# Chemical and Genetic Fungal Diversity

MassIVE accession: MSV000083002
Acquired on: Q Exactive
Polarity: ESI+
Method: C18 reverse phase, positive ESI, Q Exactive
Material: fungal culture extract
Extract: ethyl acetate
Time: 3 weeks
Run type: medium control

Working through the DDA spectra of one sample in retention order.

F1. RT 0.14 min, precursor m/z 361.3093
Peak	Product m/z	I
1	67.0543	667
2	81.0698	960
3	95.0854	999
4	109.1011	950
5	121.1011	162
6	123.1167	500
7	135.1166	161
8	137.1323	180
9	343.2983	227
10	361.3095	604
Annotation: Ion formula C24H41O2+; adduct and structure open.
Peak assignments: 67.0543 C5H7+; 81.0698 C6H9+; 95.0854 C7H11+; 109.1011 C8H13+; 121.1011 C9H13+; 123.1167 C9H15+; 135.1166 C10H15+; 137.1323 C10H17+; 343.2983 C24H39O+ (loss of H2O); 361.3095 C24H41O2+ (precursor)

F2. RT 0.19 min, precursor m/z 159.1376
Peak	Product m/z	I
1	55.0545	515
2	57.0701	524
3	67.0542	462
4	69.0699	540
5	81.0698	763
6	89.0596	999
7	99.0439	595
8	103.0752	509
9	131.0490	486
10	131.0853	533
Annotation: Ion C9H19O2+, likely [M+H]+ of C9H18O2; structure open.
Possible structures for C9H18O2 [M+H]+ (probability): 0.17 Perlargonic acid, CCCCCCCCC(=O)O; 0.14 7-methyloctanoic acid, CC(C)CCCCCC(=O)O; 0.07 6-methyloctanoic acid, CCC(C)CCCCC(=O)O; 0.05 4-Methyl-octanoic Acid, CCCCC(C)CCC(=O)O; 0.03 4-hydroxynon-2-en-1-ol, CCCCCC(O)C=CCO; 0.54 something else
Peak assignments: 55.0545 C4H7+; 57.0701 C4H9+; 67.0542 C5H7+ (loss of C4H12O2); 69.0699 C5H9+ (loss of C4H10O2); 81.0698 C6H9+ (loss of C3H10O2); 103.0752 C5H11O2+ (loss of C4H8)

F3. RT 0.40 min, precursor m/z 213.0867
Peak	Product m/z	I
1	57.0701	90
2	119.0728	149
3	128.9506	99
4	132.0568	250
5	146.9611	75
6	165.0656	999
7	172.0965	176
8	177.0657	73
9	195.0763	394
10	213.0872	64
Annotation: [M+H]+ of C9H12N2O4; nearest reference NC(CO)C(O)c1ccc([N+](=O)[O-])cc1, or a close isomer.
Peak assignments: 119.0728 C8H9N+•; 165.0656 C8H9N2O2+ (loss of CH4O2); 177.0657 C9H9N2O2+ (loss of 2 H2O); 195.0763 C9H11N2O3+ (loss of H2O); 213.0872 C9H13N2O4+ (precursor)

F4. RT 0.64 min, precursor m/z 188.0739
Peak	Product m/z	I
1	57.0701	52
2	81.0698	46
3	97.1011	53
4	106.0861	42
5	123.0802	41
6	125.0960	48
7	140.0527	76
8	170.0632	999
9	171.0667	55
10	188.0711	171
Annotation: Ion C8H14NO2S+, likely [M+H]+ of C8H13NO2S; structure open. Likely class: Azoles.
Peak assignments: 57.0701 C4H9+; 81.0698 C6H9+; 97.1011 C7H13+ (loss of CHNO2S); 106.0861 C4H12NO2+ (loss of C4H2S); 123.0802 C8H11O+ (loss of H3NOS); 125.0960 C8H13O+ (loss of HNOS); 140.0527 C7H10NS+ (loss of CH4O2); 170.0632 C8H12NOS+ (loss of H2O)

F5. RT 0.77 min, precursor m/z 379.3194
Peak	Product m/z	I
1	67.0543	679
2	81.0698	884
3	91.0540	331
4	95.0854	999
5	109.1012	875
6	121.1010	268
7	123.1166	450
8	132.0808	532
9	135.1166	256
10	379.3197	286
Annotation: Ion formula C24H43O3+; adduct and structure open.
Peak assignments: 67.0543 C5H7+; 81.0698 C6H9+; 91.0540 C7H7+; 95.0854 C7H11+; 109.1012 C8H13+; 121.1010 C9H13+; 123.1166 C9H15+; 135.1166 C10H15+; 379.3197 C24H43O3+ (precursor)

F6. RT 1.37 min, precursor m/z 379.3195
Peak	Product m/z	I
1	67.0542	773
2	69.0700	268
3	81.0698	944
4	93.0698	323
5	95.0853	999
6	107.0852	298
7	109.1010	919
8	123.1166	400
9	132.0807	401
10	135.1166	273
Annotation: Ion formula C24H43O3+; adduct and structure open.
Peak assignments: 67.0542 C5H7+; 69.0700 C5H9+; 81.0698 C6H9+; 93.0698 C7H9+; 95.0853 C7H11+; 107.0852 C8H11+; 109.1010 C8H13+; 123.1166 C9H15+; 135.1166 C10H15+

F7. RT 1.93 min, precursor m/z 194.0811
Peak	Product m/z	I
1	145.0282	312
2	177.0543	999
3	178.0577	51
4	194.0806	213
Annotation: [M+H]+ of Ferulamide (C10H11NO3); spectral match. COc1cc(C=CC(N)=O)ccc1O.
Peak assignments: 145.0282 C9H5O2+ (loss of CH7NO); 177.0543 C10H9O3+ feruloyl acylium; 194.0806 C10H12NO3+ (precursor)

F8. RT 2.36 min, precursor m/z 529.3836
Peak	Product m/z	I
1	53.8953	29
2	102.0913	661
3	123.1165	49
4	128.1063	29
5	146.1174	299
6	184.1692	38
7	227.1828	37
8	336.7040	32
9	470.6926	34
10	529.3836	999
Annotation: Ion C28H53N2O7+, likely [M+H]+ of C28H52N2O7; structure open.
Peak assignments: 102.0913 C5H12NO+; 123.1165 C9H15+; 128.1063 C7H14NO+; 146.1174 C7H16NO2+; 184.1692 C11H22NO+; 529.3836 C28H53N2O7+ (precursor)

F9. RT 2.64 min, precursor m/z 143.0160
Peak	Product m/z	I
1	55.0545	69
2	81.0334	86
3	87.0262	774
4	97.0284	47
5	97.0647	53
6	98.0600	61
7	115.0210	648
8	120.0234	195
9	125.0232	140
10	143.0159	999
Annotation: Ion formula C6H7O2S+; adduct and structure open.
Peak assignments: 55.0545 C4H7+ (loss of C2O2S); 81.0334 C5H5O+ (loss of CH2OS); 87.0262 C4H7S+ (loss of C2O2); 97.0284 C5H5O2+ (loss of CH2S); 115.0210 C5H7OS+ (loss of CO); 143.0159 C6H7O2S+ (precursor)

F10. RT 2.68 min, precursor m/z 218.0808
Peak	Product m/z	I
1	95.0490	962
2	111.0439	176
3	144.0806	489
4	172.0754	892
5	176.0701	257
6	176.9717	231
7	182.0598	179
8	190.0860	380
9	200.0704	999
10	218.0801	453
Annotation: Ion formula C12H12NO3+; adduct and structure open.
Possible structures for C12H13NO4 [M+H-H2O]+ (probability): 0.30 O=Cc1ccc(CO)n1Cc1ccc(CO)o1; 0.70 something else
Peak assignments: 95.0490 C6H7O+; 111.0439 C6H7O2+; 144.0806 C10H10N+ (loss of C2H2O3); 172.0754 C11H10NO+ (loss of CH2O2); 176.0701 C10H10NO2+ (loss of C2H2O); 182.0598 C12H8NO+ (loss of 2 H2O); 190.0860 C11H12NO2+ (loss of CO); 200.0704 C12H10NO2+ (loss of H2O); 218.0801 C12H12NO3+ (precursor)

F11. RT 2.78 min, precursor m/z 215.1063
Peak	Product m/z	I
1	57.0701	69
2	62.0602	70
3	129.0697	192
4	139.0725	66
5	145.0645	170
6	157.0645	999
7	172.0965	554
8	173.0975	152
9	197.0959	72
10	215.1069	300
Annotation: Ion formula C14H15O2+; adduct and structure open.
Peak assignments: 57.0701 C4H9+; 129.0697 C10H9+ (loss of C4H6O2); 145.0645 C10H9O+ (loss of C4H6O); 157.0645 C11H9O+ (loss of C3H6O); 197.0959 C14H13O+ (loss of H2O); 215.1069 C14H15O2+ (precursor)

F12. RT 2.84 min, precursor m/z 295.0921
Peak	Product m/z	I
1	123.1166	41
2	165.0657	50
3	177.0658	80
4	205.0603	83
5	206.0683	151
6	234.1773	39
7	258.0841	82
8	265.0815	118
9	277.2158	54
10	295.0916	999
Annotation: Best ion formula, uncertain: C13H15N2O6+.
Peak assignments: 165.0657 C8H9N2O2+; 177.0658 C9H9N2O2+; 205.0603 C10H9N2O3+ (loss of C3H6O3); 206.0683 C10H10N2O3+•; 265.0815 C12H13N2O5+ (loss of CH2O); 295.0916 C13H15N2O6+ (precursor)

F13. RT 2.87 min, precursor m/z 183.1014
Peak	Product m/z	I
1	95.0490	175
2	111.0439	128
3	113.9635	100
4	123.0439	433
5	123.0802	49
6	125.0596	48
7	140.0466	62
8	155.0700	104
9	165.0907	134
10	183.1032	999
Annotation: Not annotated.

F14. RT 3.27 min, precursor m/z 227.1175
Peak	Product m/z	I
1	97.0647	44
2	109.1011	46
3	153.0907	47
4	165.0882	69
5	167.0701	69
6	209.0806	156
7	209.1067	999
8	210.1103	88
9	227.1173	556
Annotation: Ion formula C14H15N2O+; adduct and structure open.
Peak assignments: 97.0647 C6H9O+; 209.1067 C14H13N2+ (loss of H2O); 227.1173 C14H15N2O+ (precursor)

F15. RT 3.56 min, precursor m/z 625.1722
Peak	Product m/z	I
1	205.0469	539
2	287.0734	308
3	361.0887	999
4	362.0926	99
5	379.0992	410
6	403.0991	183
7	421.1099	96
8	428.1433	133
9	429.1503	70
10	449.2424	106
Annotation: Ion C26H34NaO16+, likely [M+Na]+ of C26H34O16; structure open. Likely class: Cinnamic acids and derivatives.
Peak assignments: 205.0469 C9H10NaO4+; 287.0734 C10H16NaO8+; 361.0887 C16H18NaO8+; 379.0992 C16H20NaO9+; 403.0991 C18H20NaO9+; 421.1099 C18H22NaO10+; 428.1433 C21H25NaO8+•; 429.1503 C21H26NaO8+

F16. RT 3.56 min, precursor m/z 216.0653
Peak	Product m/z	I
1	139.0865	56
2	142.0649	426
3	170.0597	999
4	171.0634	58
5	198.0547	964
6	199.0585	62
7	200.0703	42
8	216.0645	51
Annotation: Ion C12H10NO3+, likely [M+H]+ of C12H9NO3; structure open.
Peak assignments: 142.0649 C10H8N+ (loss of C2H2O3); 170.0597 C11H8NO+ (loss of CH2O2); 198.0547 C12H8NO2+ (loss of H2O); 216.0645 C12H10NO3+ (precursor)

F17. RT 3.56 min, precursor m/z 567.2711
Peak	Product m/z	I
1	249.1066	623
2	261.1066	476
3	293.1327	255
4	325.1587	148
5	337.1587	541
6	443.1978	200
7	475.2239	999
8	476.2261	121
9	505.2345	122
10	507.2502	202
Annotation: No confident match or formula.

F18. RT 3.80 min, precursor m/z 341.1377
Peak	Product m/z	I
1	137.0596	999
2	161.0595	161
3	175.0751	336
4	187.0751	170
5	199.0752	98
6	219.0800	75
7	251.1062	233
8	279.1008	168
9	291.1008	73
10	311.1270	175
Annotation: Ion formula C20H21O5+; adduct and structure open.
Peak assignments: 137.0596 C8H9O2+; 161.0595 C10H9O2+; 175.0751 C11H11O2+; 187.0751 C12H11O2+; 199.0752 C13H11O2+; 219.0800 C16H11O+; 251.1062 C17H15O2+ (loss of C3H6O3); 279.1008 C18H15O3+ (loss of C2H6O2); 291.1008 C19H15O3+ (loss of CH6O2); 311.1270 C19H19O4+ (loss of CH2O)

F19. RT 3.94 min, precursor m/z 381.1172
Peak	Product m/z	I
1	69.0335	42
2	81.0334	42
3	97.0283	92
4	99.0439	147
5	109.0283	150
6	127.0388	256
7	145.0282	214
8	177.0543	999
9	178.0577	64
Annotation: Ion formula C18H21O9+; adduct and structure open. Likely class: Cinnamic acids and derivatives.
Possible structures for C18H22O10 [M+H-H2O]+ (probability): 0.09 COc1cc(C=CC(=O)OCC2OC(O)C(O)C(OC(C)=O)C2O)ccc1O (in silico); 0.05 COc1cc(C=CC(=O)OC2C(O)OC(CO)C(O)C2OC(C)=O)ccc1O; 0.03 COc1cc(C=CC(=O)OCC2OC(O)C(O)C(O)C2OC(C)=O)ccc1O (in silico); 0.83 something else
Peak assignments: 69.0335 C4H5O+; 81.0334 C5H5O+; 97.0283 C5H5O2+; 99.0439 C5H7O2+; 109.0283 C6H5O2+; 127.0388 C6H7O3+; 145.0282 C9H5O2+; 177.0543 C10H9O3+

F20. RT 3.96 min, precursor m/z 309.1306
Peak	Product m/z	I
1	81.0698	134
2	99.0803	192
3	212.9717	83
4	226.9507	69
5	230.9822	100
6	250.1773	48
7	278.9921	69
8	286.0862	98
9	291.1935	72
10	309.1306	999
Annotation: Ion formula C14H22NaO6+; adduct and structure open. This ion alone may not settle the call.
Peak assignments: 81.0698 C6H9+; 99.0803 C6H11O+; 309.1306 C14H22NaO6+ (precursor)

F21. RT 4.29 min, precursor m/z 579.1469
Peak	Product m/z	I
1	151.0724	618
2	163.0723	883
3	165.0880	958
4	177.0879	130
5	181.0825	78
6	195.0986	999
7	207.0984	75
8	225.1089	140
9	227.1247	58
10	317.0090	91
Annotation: Unassigned.

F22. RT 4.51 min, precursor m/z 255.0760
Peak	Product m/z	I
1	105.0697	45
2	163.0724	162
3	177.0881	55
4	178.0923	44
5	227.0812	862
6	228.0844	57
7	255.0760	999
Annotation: Ion C14H11N2O3+, likely [M+H]+ of C14H10N2O3; structure open.
Possible structures for C14H10N2O3 [M+H]+ (probability): 0.28 9H-Pyrido(3,4-b)indole-3-carboxylic acid, 1-acetyl-, CC(=O)c1nc(C(=O)O)cc2c1[nH]c1ccccc12; 0.04 5-methyl-4-oxo-1H-1,10-phenanthroline-2-carboxylic acid, Cc1cc2cccnc2c2[nH]c(C(=O)O)cc(=O)c12; 0.68 something else
Peak assignments: 227.0812 C13H11N2O2+ (loss of CO); 255.0760 C14H11N2O3+ (precursor)

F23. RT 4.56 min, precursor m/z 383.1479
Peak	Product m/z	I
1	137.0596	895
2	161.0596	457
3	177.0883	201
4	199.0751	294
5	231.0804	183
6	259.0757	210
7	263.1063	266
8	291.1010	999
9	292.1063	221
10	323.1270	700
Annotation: Ion formula C22H23O6+; adduct and structure open.
Peak assignments: 137.0596 C8H9O2+; 161.0596 C10H9O2+; 199.0751 C13H11O2+; 231.0804 C17H11O+; 263.1063 C18H15O2+; 291.1010 C19H15O3+ (loss of C3H8O3); 323.1270 C20H19O4+ (loss of C2H4O2)

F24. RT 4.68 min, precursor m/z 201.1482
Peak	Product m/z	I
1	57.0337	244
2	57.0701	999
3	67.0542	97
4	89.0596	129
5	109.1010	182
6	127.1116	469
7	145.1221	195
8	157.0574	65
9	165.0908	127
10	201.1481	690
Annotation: Ion formula C11H21O3+; adduct and structure open.
Peak assignments: 57.0337 C3H5O+; 57.0701 C4H9+; 67.0542 C5H7+; 109.1010 C8H13+ (loss of C3H8O3); 127.1116 C8H15O+ (loss of C3H6O2); 145.1221 C8H17O2+ (loss of C3H4O); 201.1481 C11H21O3+ (precursor)

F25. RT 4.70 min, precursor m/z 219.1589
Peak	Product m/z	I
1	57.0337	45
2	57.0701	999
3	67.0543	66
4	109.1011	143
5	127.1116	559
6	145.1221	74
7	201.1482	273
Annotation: [M+H]+ of MG 8:0, C11H22O4; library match, given at the level the spectrum supports. Compound class: monoacylglycerol.
Peak assignments: 57.0337 C3H5O+; 57.0701 C4H9+; 67.0543 C5H7+; 109.1011 C8H13+; 127.1116 C8H15O+ (loss of C3H8O3); 145.1221 C8H17O2+ (loss of C3H6O2); 201.1482 C11H21O3+ (loss of H2O)

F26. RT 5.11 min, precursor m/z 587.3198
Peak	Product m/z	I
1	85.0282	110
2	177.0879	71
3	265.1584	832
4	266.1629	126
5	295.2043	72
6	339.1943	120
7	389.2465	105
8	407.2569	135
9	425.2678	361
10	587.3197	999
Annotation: Ion formula C33H47O9+; adduct and structure open.
Peak assignments: 85.0282 C4H5O2+; 265.1584 C19H21O+; 295.2043 C21H27O+; 339.1943 C22H27O3+; 389.2465 C27H33O2+; 407.2569 C27H35O3+; 425.2678 C27H37O4+; 587.3197 C33H47O9+ (precursor)

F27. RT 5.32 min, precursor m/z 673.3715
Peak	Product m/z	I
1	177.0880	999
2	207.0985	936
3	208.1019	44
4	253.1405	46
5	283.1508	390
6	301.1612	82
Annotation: Not annotated.

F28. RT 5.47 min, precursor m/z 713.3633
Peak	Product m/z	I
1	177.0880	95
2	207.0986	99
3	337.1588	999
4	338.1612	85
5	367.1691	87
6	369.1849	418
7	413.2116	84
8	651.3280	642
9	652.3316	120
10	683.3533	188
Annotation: Unknown.

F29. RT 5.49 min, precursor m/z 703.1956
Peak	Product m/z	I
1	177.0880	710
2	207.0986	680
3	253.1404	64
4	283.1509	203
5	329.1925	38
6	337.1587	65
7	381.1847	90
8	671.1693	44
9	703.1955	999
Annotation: Unknown.

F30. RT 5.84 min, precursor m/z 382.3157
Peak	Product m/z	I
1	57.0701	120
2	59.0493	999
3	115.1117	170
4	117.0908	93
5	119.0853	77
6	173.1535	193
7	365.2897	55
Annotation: Ion C19H44NO6+, likely [M+NH4]+ of C19H40O6; structure open. Likely class: Organooxygen compounds.
Possible structures for C19H40O6 [M+NH4]+ (probability): 0.21 5,8,11,14-tetramethyl-4,7,10,13,16-pentaoxaicosan-2-ol, CCCCOCC(C)OCC(C)OCC(C)OCC(C)OCC(C)O; 0.10 CCCCOC(C)COC(C)COC(C)COC(C)COC(C)CO; 0.06 CC(C)COC(C)COC(C)COC(C)COC(C)COC(C)CO; 0.63 something else
Peak assignments: 57.0701 C4H9+; 59.0493 C3H7O+; 115.1117 C7H15O+; 117.0908 C6H13O2+; 119.0853 C9H11+; 173.1535 C10H21O2+; 365.2897 C19H41O6+ (loss of NH3)

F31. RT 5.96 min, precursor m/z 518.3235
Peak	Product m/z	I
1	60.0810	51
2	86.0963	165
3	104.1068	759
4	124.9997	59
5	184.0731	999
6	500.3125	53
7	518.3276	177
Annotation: lysophosphatidylcholine; LPC 18:3; C26H48NO7P; [M+H]+.
Peak assignments: 60.0810 C3H10N+; 86.0963 C5H12N+; 104.1068 C5H14NO+; 124.9997 C2H6O4P+; 184.0731 C5H15NO4P+; 500.3125 C26H47NO6P+ (loss of H2O); 518.3276 C26H49NO7P+ (precursor)

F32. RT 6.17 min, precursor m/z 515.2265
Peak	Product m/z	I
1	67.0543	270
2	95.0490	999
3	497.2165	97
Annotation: Ion formula C28H35O9+; adduct and structure open.
Peak assignments: 67.0543 C5H7+; 95.0490 C6H7O+; 497.2165 C28H33O8+ (loss of H2O)

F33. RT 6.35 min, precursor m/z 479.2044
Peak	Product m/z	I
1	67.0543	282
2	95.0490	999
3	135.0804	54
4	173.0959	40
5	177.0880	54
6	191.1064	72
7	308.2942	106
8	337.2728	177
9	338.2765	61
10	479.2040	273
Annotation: Ion formula C28H31O7+; adduct and structure open.
Peak assignments: 67.0543 C5H7+; 95.0490 C6H7O+; 135.0804 C9H11O+; 173.0959 C12H13O+; 191.1064 C12H15O2+; 479.2040 C28H31O7+ (precursor)

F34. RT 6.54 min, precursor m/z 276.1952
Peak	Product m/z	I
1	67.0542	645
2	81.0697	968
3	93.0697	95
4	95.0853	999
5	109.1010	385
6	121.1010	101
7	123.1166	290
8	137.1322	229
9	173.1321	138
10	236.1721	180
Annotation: Ion formula C17H26NO2+; adduct and structure open.
Peak assignments: 67.0542 C5H7+; 81.0697 C6H9+; 93.0697 C7H9+; 95.0853 C7H11+; 109.1010 C8H13+; 121.1010 C9H13+; 123.1166 C9H15+; 137.1322 C10H17+; 173.1321 C13H17+

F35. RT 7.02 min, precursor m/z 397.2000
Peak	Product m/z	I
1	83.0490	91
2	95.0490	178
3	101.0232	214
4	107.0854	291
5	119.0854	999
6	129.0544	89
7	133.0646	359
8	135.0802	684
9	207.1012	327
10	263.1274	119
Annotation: Best ion formula, uncertain: C24H29O5+.
Peak assignments: 83.0490 C5H7O+; 95.0490 C6H7O+; 101.0232 C4H5O3+; 107.0854 C8H11+; 119.0854 C9H11+; 129.0544 C6H9O3+; 133.0646 C9H9O+; 135.0802 C9H11O+; 207.1012 C12H15O3+; 263.1274 C15H19O4+

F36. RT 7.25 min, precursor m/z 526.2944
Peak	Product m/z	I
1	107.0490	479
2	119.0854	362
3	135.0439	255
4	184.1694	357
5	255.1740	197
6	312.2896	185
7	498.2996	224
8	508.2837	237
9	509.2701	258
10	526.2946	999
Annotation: Ion formula C34H40NO4+; adduct and structure open.
Peak assignments: 107.0490 C7H7O+; 119.0854 C9H11+; 135.0439 C8H7O2+; 184.1694 C11H22NO+; 255.1740 C18H23O+; 498.2996 C33H40NO3+ (loss of CO); 508.2837 C34H38NO3+ (loss of H2O); 526.2946 C34H40NO4+ (precursor)

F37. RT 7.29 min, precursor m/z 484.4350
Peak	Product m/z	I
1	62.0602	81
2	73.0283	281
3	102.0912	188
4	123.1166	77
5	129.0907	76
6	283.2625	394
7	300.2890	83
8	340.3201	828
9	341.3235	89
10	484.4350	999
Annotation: Best ion formula, uncertain: C29H58NO4+.
Peak assignments: 62.0602 C2H8NO+; 73.0283 C3H5O2+; 102.0912 C5H12NO+; 123.1166 C9H15+; 129.0907 C7H13O2+; 283.2625 C18H35O2+; 300.2890 C18H38NO2+; 340.3201 C21H42NO2+; 484.4350 C29H58NO4+ (precursor)

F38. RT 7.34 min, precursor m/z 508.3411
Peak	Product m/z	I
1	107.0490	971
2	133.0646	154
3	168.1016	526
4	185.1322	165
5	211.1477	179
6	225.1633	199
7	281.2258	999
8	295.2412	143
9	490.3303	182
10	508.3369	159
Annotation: Level 4: C32H46NO4+.
Peak assignments: 107.0490 C7H7O+; 133.0646 C9H9O+; 168.1016 C9H14NO2+; 185.1322 C14H17+; 211.1477 C16H19+; 225.1633 C17H21+; 281.2258 C21H29+; 295.2412 C22H31+; 490.3303 C32H44NO3+ (loss of H2O); 508.3369 C32H46NO4+ (precursor)
